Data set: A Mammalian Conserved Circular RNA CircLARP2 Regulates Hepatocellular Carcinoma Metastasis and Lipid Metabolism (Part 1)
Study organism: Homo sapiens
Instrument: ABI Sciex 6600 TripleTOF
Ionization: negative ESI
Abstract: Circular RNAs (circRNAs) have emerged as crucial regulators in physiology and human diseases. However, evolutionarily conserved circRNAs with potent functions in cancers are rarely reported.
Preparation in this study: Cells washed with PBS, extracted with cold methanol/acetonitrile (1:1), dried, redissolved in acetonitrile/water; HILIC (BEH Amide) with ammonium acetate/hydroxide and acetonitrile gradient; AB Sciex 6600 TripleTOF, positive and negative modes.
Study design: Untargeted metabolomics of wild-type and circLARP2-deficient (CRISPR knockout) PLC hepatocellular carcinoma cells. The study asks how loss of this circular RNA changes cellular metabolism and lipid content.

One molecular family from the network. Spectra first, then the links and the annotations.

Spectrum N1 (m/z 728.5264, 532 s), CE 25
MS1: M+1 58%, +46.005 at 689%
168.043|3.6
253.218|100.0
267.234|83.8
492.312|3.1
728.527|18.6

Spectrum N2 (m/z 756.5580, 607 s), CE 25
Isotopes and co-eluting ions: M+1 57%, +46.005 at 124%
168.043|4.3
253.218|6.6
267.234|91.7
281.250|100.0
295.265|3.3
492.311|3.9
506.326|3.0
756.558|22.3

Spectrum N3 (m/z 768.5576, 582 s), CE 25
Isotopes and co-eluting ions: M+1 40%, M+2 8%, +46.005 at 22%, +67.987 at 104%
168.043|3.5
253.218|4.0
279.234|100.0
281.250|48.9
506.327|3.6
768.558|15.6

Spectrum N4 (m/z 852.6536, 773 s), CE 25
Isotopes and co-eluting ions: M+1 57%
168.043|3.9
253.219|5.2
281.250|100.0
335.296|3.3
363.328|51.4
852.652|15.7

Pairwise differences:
N3 = N2 +C (12.000)
N2 = N1 +C2H4 (28.032)
N4 = N2 +C7H12 (96.096)

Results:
N3: Ion C43H79NO8P-, likely [M-H]- of C43H80NO8P; structure open. Class: Glycerophospholipids.
N2: The ion is C42H79NO8P-.
N1: The ion is C40H75NO8P-.
N4: Tentative composition C49H91NO8P-. Another ion of the same compound would help confirm this.
